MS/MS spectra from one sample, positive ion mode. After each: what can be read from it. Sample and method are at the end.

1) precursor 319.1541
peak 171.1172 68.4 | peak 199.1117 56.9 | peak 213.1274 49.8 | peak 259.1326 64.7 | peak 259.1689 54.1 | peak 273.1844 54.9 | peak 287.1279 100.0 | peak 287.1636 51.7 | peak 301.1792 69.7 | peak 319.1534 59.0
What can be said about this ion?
Ion formula C18H23O5+; adduct and structure open. Confidence 1.00. It comes off at 9.7 min.
Assigned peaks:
  m/z 171.1172 C13H15+
  m/z 199.1117 C14H15O+
  m/z 213.1274 C15H17O+
  m/z 259.1326 C16H19O3+ (loss of C2H4O2)
  m/z 287.1279 C17H19O4+ (loss of CH4O)
  m/z 319.1534 precursor

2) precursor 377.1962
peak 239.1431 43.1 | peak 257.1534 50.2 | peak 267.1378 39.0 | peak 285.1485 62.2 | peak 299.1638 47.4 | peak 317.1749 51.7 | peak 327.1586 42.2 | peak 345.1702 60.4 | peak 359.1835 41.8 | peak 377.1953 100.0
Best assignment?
Likely formula C21H28O6 ([M+H]+, ion C21H29O6+). Confidence 0.86. It comes off at 9.8 min.
Assigned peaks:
  m/z 239.1431 C17H19O+
  m/z 257.1534 C17H21O2+
  m/z 267.1378 C18H19O2+
  m/z 285.1485 C18H21O3+ (loss of C3H8O3)
  m/z 299.1638 C19H23O3+ (loss of C2H6O3)
  m/z 317.1749 C19H25O4+ (loss of C2H4O2)
  m/z 327.1586 C20H23O4+ (loss of CH6O2)
  m/z 345.1702 C20H25O5+ (loss of CH4O)
  m/z 359.1835 C21H27O5+ (loss of H2O)
  m/z 377.1953 precursor

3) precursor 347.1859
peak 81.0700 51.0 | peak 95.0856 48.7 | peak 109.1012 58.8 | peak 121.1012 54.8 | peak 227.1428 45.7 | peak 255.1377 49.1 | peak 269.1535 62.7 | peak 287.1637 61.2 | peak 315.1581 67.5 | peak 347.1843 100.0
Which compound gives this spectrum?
Ion formula C20H27O5+; adduct and structure open. Confidence 1.00. It comes off at 9.8 min.
Assigned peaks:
  m/z 81.0700 C6H9+
  m/z 95.0856 C7H11+
  m/z 109.1012 C8H13+
  m/z 121.1012 C9H13+
  m/z 227.1428 C16H19O+
  m/z 255.1377 C17H19O2+ (loss of C3H8O3)
  m/z 269.1535 C18H21O2+ (loss of C2H6O3)
  m/z 287.1637 C18H23O3+ (loss of C2H4O2)
  m/z 315.1581 C19H23O4+ (loss of CH4O)
  m/z 347.1843 precursor

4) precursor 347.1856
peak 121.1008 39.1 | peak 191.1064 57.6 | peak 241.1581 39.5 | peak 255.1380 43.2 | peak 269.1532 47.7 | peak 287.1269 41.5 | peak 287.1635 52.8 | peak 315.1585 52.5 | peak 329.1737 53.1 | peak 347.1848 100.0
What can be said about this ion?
Ion formula C20H27O5+; adduct and structure open. Confidence 0.99. It comes off at 9.5 min.
Assigned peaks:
  m/z 121.1008 C9H13+
  m/z 191.1064 C12H15O2+
  m/z 241.1581 C17H21O+
  m/z 255.1380 C17H19O2+ (loss of C3H8O3)
  m/z 269.1532 C18H21O2+ (loss of C2H6O3)
  m/z 287.1269 C17H19O4+ (loss of C3H8O)
  m/z 287.1635 C18H23O3+ (loss of C2H4O2)
  m/z 315.1585 C19H23O4+ (loss of CH4O)
  m/z 329.1737 C20H25O4+ (loss of H2O)
  m/z 347.1848 precursor

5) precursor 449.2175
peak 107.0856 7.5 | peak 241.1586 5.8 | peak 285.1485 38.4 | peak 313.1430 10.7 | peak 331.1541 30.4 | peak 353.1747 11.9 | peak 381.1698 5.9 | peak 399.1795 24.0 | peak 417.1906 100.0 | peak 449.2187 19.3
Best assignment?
Likely formula C24H32O8 ([M+H]+, ion C24H33O8+). Confidence 0.95. It comes off at 9.4 min.
Assigned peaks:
  m/z 107.0856 C8H11+
  m/z 241.1586 C17H21O+
  m/z 285.1485 C18H21O3+
  m/z 313.1430 C19H21O4+
  m/z 331.1541 C19H23O5+
  m/z 353.1747 C22H25O4+ (loss of C2H8O4)
  m/z 381.1698 C23H25O5+ (loss of CH8O3)
  m/z 399.1795 C23H27O6+ (loss of CH6O2)
  m/z 417.1906 C23H29O7+ (loss of CH4O)
  m/z 449.2187 precursor

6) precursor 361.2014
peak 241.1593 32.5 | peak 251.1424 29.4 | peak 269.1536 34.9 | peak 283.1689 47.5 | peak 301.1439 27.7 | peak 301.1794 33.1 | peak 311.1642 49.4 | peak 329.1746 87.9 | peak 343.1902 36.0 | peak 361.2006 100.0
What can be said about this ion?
Ion formula C21H29O5+; adduct and structure open. Confidence 1.00. It comes off at 9.8 min.
Assigned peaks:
  m/z 241.1593 C17H21O+
  m/z 251.1424 C18H19O+
  m/z 269.1536 C18H21O2+ (loss of C3H8O3)
  m/z 283.1689 C19H23O2+ (loss of C2H6O3)
  m/z 301.1439 C18H21O4+ (loss of C3H8O)
  m/z 301.1794 C19H25O3+ (loss of C2H4O2)
  m/z 311.1642 C20H23O3+ (loss of CH6O2)
  m/z 329.1746 C20H25O4+ (loss of CH4O)
  m/z 343.1902 C21H27O4+ (loss of H2O)
  m/z 361.2006 precursor

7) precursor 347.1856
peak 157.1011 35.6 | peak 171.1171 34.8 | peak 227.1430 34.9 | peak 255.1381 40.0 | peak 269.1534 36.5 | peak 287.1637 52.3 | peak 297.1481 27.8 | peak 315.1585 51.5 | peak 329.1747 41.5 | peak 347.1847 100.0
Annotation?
Ion formula C20H27O5+; adduct and structure open. Confidence 1.00. It comes off at 9.7 min.
Assigned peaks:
  m/z 157.1011 C12H13+
  m/z 171.1171 C13H15+
  m/z 227.1430 C16H19O+
  m/z 255.1381 C17H19O2+ (loss of C3H8O3)
  m/z 269.1534 C18H21O2+ (loss of C2H6O3)
  m/z 287.1637 C18H23O3+ (loss of C2H4O2)
  m/z 297.1481 C19H21O3+ (loss of CH6O2)
  m/z 315.1585 C19H23O4+ (loss of CH4O)
  m/z 329.1747 C20H25O4+ (loss of H2O)
  m/z 347.1847 precursor

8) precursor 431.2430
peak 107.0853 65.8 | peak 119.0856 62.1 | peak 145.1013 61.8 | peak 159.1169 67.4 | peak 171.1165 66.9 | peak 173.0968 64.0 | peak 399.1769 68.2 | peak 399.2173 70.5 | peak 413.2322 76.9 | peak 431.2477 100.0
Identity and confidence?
Ion formula C25H35O6+; adduct and structure open. Confidence 0.99. It comes off at 9.8 min.
Assigned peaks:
  m/z 107.0853 C8H11+
  m/z 119.0856 C9H11+
  m/z 145.1013 C11H13+
  m/z 159.1169 C12H15+
  m/z 171.1165 C13H15+
  m/z 173.0968 C12H13O+
  m/z 399.2173 C24H31O5+ (loss of CH4O)
  m/z 413.2322 C25H33O5+ (loss of H2O)
  m/z 431.2477 precursor
Chance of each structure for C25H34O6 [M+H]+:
  12% COC1(C)OC2C(C)=CCC3C(C(C)C)=CC(=O)OC3(C)CCC(C)=C3OC(=O)C1C32
  7% COC(=O)C1C=C2CC(=O)CCC2(C)C2C(OC)CC3(C)C(CCC34CCC(=O)O4)C12
  3% COC(=O)C1CC2=CC(=O)CCC2(C)C2(C)C(O)CC3(C)C(CCC34CCC(=O)O4)C12
  78% not listed

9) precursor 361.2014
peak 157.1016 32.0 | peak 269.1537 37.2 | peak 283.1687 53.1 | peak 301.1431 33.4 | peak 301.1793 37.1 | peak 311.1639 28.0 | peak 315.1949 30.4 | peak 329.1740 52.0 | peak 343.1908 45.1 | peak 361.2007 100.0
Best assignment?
Ion formula C21H29O5+; adduct and structure open. Confidence 1.00. It comes off at 9.4 min.
Assigned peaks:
  m/z 157.1016 C12H13+
  m/z 269.1537 C18H21O2+ (loss of C3H8O3)
  m/z 283.1687 C19H23O2+ (loss of C2H6O3)
  m/z 301.1431 C18H21O4+ (loss of C3H8O)
  m/z 301.1793 C19H25O3+ (loss of C2H4O2)
  m/z 311.1639 C20H23O3+ (loss of CH6O2)
  m/z 315.1949 C20H27O3+ (loss of CH2O2)
  m/z 329.1740 C20H25O4+ (loss of CH4O)
  m/z 343.1908 C21H27O4+ (loss of H2O)
  m/z 361.2007 precursor

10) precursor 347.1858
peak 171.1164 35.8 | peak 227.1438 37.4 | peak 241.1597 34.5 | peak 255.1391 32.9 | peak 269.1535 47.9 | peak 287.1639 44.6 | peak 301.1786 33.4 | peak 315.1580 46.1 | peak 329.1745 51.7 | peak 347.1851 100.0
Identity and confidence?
Ion formula C20H27O5+; adduct and structure open. Confidence 1.00. It comes off at 9.6 min.
Assigned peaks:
  m/z 171.1164 C13H15+
  m/z 227.1438 C16H19O+
  m/z 241.1597 C17H21O+
  m/z 255.1391 C17H19O2+ (loss of C3H8O3)
  m/z 269.1535 C18H21O2+ (loss of C2H6O3)
  m/z 287.1639 C18H23O3+ (loss of C2H4O2)
  m/z 301.1786 C19H25O3+ (loss of CH2O2)
  m/z 315.1580 C19H23O4+ (loss of CH4O)
  m/z 329.1745 C20H25O4+ (loss of H2O)
  m/z 347.1851 precursor

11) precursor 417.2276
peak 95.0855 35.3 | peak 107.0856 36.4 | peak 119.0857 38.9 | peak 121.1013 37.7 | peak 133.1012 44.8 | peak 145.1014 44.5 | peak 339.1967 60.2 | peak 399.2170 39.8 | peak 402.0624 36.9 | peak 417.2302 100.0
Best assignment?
Ion formula C24H33O6+; adduct and structure open. Confidence 1.00. It comes off at 9.7 min.
Assigned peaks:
  m/z 95.0855 C7H11+
  m/z 107.0856 C8H11+
  m/z 119.0857 C9H11+
  m/z 121.1013 C9H13+
  m/z 133.1012 C10H13+
  m/z 145.1014 C11H13+
  m/z 339.1967 C22H27O3+ (loss of C2H6O3)
  m/z 399.2170 C24H31O5+ (loss of H2O)
  m/z 417.2302 precursor

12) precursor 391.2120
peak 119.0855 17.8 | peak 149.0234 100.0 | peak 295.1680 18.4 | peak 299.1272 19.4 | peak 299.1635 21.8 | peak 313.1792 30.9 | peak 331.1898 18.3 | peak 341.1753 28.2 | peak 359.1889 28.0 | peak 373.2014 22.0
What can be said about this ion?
Ion formula C22H31O6+; adduct and structure open. Confidence 1.00. It comes off at 9.4 min.
Assigned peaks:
  m/z 119.0855 C9H11+
  m/z 149.0234 C8H5O3+
  m/z 295.1680 C20H23O2+ (loss of C2H8O4)
  m/z 299.1635 C19H23O3+ (loss of C3H8O3)
  m/z 313.1792 C20H25O3+ (loss of C2H6O3)
  m/z 331.1898 C20H27O4+ (loss of C2H4O2)
  m/z 341.1753 C21H25O4+ (loss of CH6O2)
  m/z 373.2014 C22H29O5+ (loss of H2O)

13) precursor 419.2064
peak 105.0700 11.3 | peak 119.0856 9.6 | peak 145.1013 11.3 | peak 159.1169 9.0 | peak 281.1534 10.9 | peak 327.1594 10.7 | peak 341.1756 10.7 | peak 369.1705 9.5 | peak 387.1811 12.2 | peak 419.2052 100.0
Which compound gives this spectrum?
Ion formula C23H31O7+; adduct and structure open. Confidence 0.99. It comes off at 9.5 min.
Assigned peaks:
  m/z 105.0700 C8H9+
  m/z 119.0856 C9H11+
  m/z 145.1013 C11H13+
  m/z 159.1169 C12H15+
  m/z 281.1534 C19H21O2+
  m/z 327.1594 C20H23O4+ (loss of C3H8O3)
  m/z 341.1756 C21H25O4+ (loss of C2H6O3)
  m/z 369.1705 C22H25O5+ (loss of CH6O2)
  m/z 387.1811 C22H27O6+ (loss of CH4O)
  m/z 419.2052 precursor

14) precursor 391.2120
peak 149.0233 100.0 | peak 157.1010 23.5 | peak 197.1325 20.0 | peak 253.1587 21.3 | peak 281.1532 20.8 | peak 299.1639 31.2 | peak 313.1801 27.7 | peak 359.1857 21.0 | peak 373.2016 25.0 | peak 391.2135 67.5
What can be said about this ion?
Ion formula C22H31O6+; adduct and structure open. Confidence 1.00. It comes off at 9.9 min.
Assigned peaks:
  m/z 149.0233 C8H5O3+
  m/z 157.1010 C12H13+
  m/z 197.1325 C15H17+
  m/z 253.1587 C18H21O+
  m/z 281.1532 C19H21O2+
  m/z 299.1639 C19H23O3+ (loss of C3H8O3)
  m/z 313.1801 C20H25O3+ (loss of C2H6O3)
  m/z 359.1857 C21H27O5+ (loss of CH4O)
  m/z 373.2016 C22H29O5+ (loss of H2O)
  m/z 391.2135 precursor

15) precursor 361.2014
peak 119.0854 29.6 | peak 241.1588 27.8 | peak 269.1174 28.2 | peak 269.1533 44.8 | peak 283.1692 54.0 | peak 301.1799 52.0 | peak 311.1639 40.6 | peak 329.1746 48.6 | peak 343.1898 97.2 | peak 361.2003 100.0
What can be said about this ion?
Ion formula C21H29O5+; adduct and structure open. Confidence 1.00. It comes off at 9.7 min.
Assigned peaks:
  m/z 119.0854 C9H11+
  m/z 241.1588 C17H21O+
  m/z 269.1533 C18H21O2+ (loss of C3H8O3)
  m/z 283.1692 C19H23O2+ (loss of C2H6O3)
  m/z 301.1799 C19H25O3+ (loss of C2H4O2)
  m/z 311.1639 C20H23O3+ (loss of CH6O2)
  m/z 329.1746 C20H25O4+ (loss of CH4O)
  m/z 343.1898 C21H27O4+ (loss of H2O)
  m/z 361.2003 precursor

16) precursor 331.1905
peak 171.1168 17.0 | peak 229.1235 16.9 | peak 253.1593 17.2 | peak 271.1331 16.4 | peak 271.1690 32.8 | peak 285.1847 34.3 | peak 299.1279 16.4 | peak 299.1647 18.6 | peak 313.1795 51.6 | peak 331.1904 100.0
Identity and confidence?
Ion formula C20H27O4+; adduct and structure open. Confidence 1.00. It comes off at 9.6 min.
Assigned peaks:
  m/z 171.1168 C13H15+
  m/z 229.1235 C15H17O2+
  m/z 253.1593 C18H21O+ (loss of C2H6O3)
  m/z 271.1331 C17H19O3+ (loss of C3H8O)
  m/z 271.1690 C18H23O2+ (loss of C2H4O2)
  m/z 285.1847 C19H25O2+ (loss of CH2O2)
  m/z 299.1647 C19H23O3+ (loss of CH4O)
  m/z 313.1795 C20H25O3+ (loss of H2O)
  m/z 331.1904 precursor

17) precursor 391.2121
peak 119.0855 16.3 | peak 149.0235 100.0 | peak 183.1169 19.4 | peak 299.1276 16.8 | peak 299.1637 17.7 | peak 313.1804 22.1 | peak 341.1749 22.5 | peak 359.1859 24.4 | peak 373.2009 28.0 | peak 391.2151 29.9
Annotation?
Ion formula C22H31O6+; adduct and structure open. Confidence 1.00. It comes off at 9.3 min.
Assigned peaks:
  m/z 119.0855 C9H11+
  m/z 149.0235 C8H5O3+
  m/z 183.1169 C14H15+
  m/z 299.1637 C19H23O3+ (loss of C3H8O3)
  m/z 313.1804 C20H25O3+ (loss of C2H6O3)
  m/z 341.1749 C21H25O4+ (loss of CH6O2)
  m/z 359.1859 C21H27O5+ (loss of CH4O)
  m/z 373.2009 C22H29O5+ (loss of H2O)
  m/z 391.2151 precursor

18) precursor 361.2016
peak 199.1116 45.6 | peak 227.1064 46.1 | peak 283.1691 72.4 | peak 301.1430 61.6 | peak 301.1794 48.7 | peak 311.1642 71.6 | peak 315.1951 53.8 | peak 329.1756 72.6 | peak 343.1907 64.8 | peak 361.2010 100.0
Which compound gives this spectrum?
Ion formula C21H29O5+; adduct and structure open. Confidence 0.99. It comes off at 9.3 min.
Assigned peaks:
  m/z 199.1116 C14H15O+
  m/z 227.1064 C15H15O2+
  m/z 283.1691 C19H23O2+ (loss of C2H6O3)
  m/z 301.1430 C18H21O4+ (loss of C3H8O)
  m/z 301.1794 C19H25O3+ (loss of C2H4O2)
  m/z 311.1642 C20H23O3+ (loss of CH6O2)
  m/z 315.1951 C20H27O3+ (loss of CH2O2)
  m/z 329.1756 C20H25O4+ (loss of CH4O)
  m/z 343.1907 C21H27O4+ (loss of H2O)
  m/z 361.2010 precursor

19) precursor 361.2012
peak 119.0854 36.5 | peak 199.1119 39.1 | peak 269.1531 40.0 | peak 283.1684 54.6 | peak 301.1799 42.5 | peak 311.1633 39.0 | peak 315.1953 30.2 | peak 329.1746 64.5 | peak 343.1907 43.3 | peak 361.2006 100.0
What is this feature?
Ion formula C21H29O5+; adduct and structure open. Confidence 1.00. It comes off at 9.5 min.
Assigned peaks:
  m/z 119.0854 C9H11+
  m/z 199.1119 C14H15O+
  m/z 269.1531 C18H21O2+ (loss of C3H8O3)
  m/z 283.1684 C19H23O2+ (loss of C2H6O3)
  m/z 301.1799 C19H25O3+ (loss of C2H4O2)
  m/z 311.1633 C20H23O3+ (loss of CH6O2)
  m/z 315.1953 C20H27O3+ (loss of CH2O2)
  m/z 329.1746 C20H25O4+ (loss of CH4O)
  m/z 343.1907 C21H27O4+ (loss of H2O)
  m/z 361.2006 precursor

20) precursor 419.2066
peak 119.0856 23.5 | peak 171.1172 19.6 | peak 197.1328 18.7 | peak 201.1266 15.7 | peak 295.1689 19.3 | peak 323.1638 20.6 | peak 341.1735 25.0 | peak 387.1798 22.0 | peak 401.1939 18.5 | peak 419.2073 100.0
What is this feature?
Ion formula probably C23H31O7+. Confidence 0.82. It comes off at 9.3 min.
Assigned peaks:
  m/z 119.0856 C9H11+
  m/z 171.1172 C13H15+
  m/z 197.1328 C15H17+
  m/z 201.1266 C14H17O+
  m/z 295.1689 C20H23O2+
  m/z 323.1638 C21H23O3+ (loss of C2H8O4)
  m/z 341.1735 C21H25O4+ (loss of C2H6O3)
  m/z 387.1798 C22H27O6+ (loss of CH4O)
  m/z 401.1939 C23H29O6+ (loss of H2O)
  m/z 419.2073 precursor

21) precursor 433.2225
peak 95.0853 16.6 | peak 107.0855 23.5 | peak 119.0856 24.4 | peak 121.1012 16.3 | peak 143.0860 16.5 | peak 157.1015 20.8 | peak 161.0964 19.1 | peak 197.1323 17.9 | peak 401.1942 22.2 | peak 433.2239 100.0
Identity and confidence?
Ion formula C24H33O7+; adduct and structure open. Confidence 0.94. It comes off at 9.8 min.
Assigned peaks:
  m/z 95.0853 C7H11+
  m/z 107.0855 C8H11+
  m/z 119.0856 C9H11+
  m/z 121.1012 C9H13+
  m/z 143.0860 C11H11+
  m/z 157.1015 C12H13+
  m/z 161.0964 C11H13O+
  m/z 197.1323 C15H17+
  m/z 401.1942 C23H29O6+ (loss of CH4O)
  m/z 433.2239 precursor

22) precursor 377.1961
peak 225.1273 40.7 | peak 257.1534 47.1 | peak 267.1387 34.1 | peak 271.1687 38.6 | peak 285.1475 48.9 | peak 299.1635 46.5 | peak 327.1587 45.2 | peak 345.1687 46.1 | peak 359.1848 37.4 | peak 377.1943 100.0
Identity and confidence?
Likely formula C21H28O6 ([M+H]+, ion C21H29O6+). Class: Prenol lipids. Confidence 0.86. It comes off at 9.6 min.
Assigned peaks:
  m/z 225.1273 C16H17O+
  m/z 257.1534 C17H21O2+
  m/z 267.1387 C18H19O2+
  m/z 271.1687 C18H23O2+
  m/z 285.1475 C18H21O3+ (loss of C3H8O3)
  m/z 299.1635 C19H23O3+ (loss of C2H6O3)
  m/z 327.1587 C20H23O4+ (loss of CH6O2)
  m/z 345.1687 C20H25O5+ (loss of CH4O)
  m/z 359.1848 C21H27O5+ (loss of H2O)
  m/z 377.1943 precursor

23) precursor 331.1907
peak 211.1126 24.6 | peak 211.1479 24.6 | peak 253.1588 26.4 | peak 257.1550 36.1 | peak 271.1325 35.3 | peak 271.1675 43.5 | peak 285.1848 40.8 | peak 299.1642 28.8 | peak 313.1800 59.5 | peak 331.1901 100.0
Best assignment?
Ion formula C20H27O4+; adduct and structure open. Confidence 1.00. It comes off at 9.4 min.
Assigned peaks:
  m/z 211.1126 C15H15O+
  m/z 211.1479 C16H19+
  m/z 253.1588 C18H21O+ (loss of C2H6O3)
  m/z 257.1550 C17H21O2+ (loss of C3H6O2)
  m/z 271.1325 C17H19O3+ (loss of C3H8O)
  m/z 285.1848 C19H25O2+ (loss of CH2O2)
  m/z 299.1642 C19H23O3+ (loss of CH4O)
  m/z 313.1800 C20H25O3+ (loss of H2O)
  m/z 331.1901 precursor

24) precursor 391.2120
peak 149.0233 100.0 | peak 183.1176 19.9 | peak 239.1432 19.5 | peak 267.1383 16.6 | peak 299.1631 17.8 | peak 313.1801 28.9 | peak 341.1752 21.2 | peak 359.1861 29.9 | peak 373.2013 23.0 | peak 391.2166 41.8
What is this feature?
Ion formula C22H31O6+; adduct and structure open. Confidence 1.00. It comes off at 9.8 min.
Assigned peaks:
  m/z 149.0233 C8H5O3+
  m/z 183.1176 C14H15+
  m/z 239.1432 C17H19O+
  m/z 299.1631 C19H23O3+ (loss of C3H8O3)
  m/z 313.1801 C20H25O3+ (loss of C2H6O3)
  m/z 341.1752 C21H25O4+ (loss of CH6O2)
  m/z 359.1861 C21H27O5+ (loss of CH4O)
  m/z 373.2013 C22H29O5+ (loss of H2O)

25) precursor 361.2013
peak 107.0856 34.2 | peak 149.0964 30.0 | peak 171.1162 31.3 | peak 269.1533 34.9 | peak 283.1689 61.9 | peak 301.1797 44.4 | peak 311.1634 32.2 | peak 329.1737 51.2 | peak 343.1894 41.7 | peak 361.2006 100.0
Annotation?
Ion formula C21H29O5+; adduct and structure open. Confidence 1.00. It comes off at 9.7 min.
Assigned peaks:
  m/z 107.0856 C8H11+
  m/z 149.0964 C10H13O+
  m/z 171.1162 C13H15+
  m/z 269.1533 C18H21O2+ (loss of C3H8O3)
  m/z 283.1689 C19H23O2+ (loss of C2H6O3)
  m/z 301.1797 C19H25O3+ (loss of C2H4O2)
  m/z 311.1634 C20H23O3+ (loss of CH6O2)
  m/z 329.1737 C20H25O4+ (loss of CH4O)
  m/z 343.1894 C21H27O4+ (loss of H2O)
  m/z 361.2006 precursor

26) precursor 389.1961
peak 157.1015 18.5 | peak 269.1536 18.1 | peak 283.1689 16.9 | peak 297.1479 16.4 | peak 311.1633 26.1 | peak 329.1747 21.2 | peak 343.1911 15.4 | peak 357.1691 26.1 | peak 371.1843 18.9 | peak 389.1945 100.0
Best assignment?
Ion formula C22H29O6+; adduct and structure open. Confidence 1.00. It comes off at 9.5 min.
Assigned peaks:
  m/z 157.1015 C12H13+
  m/z 269.1536 C18H21O2+
  m/z 283.1689 C19H23O2+
  m/z 297.1479 C19H21O3+ (loss of C3H8O3)
  m/z 311.1633 C20H23O3+ (loss of C2H6O3)
  m/z 329.1747 C20H25O4+ (loss of C2H4O2)
  m/z 343.1911 C21H27O4+ (loss of CH2O2)
  m/z 357.1691 C21H25O5+ (loss of CH4O)
  m/z 371.1843 C22H27O5+ (loss of H2O)
  m/z 389.1945 precursor

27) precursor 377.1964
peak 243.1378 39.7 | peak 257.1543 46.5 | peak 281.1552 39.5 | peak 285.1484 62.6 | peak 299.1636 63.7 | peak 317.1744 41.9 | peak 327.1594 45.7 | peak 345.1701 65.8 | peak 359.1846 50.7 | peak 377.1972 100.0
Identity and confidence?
Likely formula C21H28O6 ([M+H]+, ion C21H29O6+). Confidence 0.87. It comes off at 9.3 min.
Assigned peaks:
  m/z 243.1378 C16H19O2+
  m/z 257.1543 C17H21O2+
  m/z 285.1484 C18H21O3+ (loss of C3H8O3)
  m/z 299.1636 C19H23O3+ (loss of C2H6O3)
  m/z 317.1744 C19H25O4+ (loss of C2H4O2)
  m/z 327.1594 C20H23O4+ (loss of CH6O2)
  m/z 345.1701 C20H25O5+ (loss of CH4O)
  m/z 359.1846 C21H27O5+ (loss of H2O)
  m/z 377.1972 precursor

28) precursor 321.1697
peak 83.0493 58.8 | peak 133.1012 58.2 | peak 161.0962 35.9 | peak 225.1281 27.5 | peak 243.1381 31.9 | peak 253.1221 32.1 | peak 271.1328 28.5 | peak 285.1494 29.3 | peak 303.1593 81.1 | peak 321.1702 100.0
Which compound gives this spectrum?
Ion formula C18H25O5+; adduct and structure open. Confidence 1.00. It comes off at 9.6 min.
Assigned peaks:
  m/z 83.0493 C5H7O+
  m/z 133.1012 C10H13+
  m/z 161.0962 C11H13O+
  m/z 225.1281 C16H17O+ (loss of C2H8O4)
  m/z 243.1381 C16H19O2+ (loss of C2H6O3)
  m/z 253.1221 C17H17O2+ (loss of CH8O3)
  m/z 271.1328 C17H19O3+ (loss of CH6O2)
  m/z 285.1494 C18H21O3+ (loss of 2 H2O)
  m/z 303.1593 C18H23O4+ (loss of H2O)
  m/z 321.1702 precursor

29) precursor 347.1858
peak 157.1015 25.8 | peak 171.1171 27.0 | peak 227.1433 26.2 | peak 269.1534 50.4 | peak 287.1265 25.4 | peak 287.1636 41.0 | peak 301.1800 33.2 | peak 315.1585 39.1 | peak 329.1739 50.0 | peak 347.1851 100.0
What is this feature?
Ion formula C20H27O5+; adduct and structure open. Confidence 1.00. It comes off at 9.3 min.
Assigned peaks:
  m/z 157.1015 C12H13+
  m/z 171.1171 C13H15+
  m/z 227.1433 C16H19O+
  m/z 269.1534 C18H21O2+ (loss of C2H6O3)
  m/z 287.1265 C17H19O4+ (loss of C3H8O)
  m/z 287.1636 C18H23O3+ (loss of C2H4O2)
  m/z 301.1800 C19H25O3+ (loss of CH2O2)
  m/z 315.1585 C19H23O4+ (loss of CH4O)
  m/z 329.1739 C20H25O4+ (loss of H2O)
  m/z 347.1851 precursor

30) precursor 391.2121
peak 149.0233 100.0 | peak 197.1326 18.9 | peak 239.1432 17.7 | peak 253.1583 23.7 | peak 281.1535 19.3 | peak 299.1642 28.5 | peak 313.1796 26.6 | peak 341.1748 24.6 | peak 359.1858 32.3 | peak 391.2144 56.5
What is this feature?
Unknown. It comes off at 9.7 min.

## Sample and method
Source given for the study: environmental samples
Acquired on: Q Exactive
Preparation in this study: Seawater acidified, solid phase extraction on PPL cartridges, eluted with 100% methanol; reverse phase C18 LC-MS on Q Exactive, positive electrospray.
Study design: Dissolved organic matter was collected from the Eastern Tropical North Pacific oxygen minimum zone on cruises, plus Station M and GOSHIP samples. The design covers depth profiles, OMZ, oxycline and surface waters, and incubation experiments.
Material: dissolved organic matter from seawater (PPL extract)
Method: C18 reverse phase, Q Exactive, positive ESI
Extract: solid phase extraction (PPL), methanol
Project: Lab ETNP 2017 and 2018
Keywords: DOM, marine metabolomes
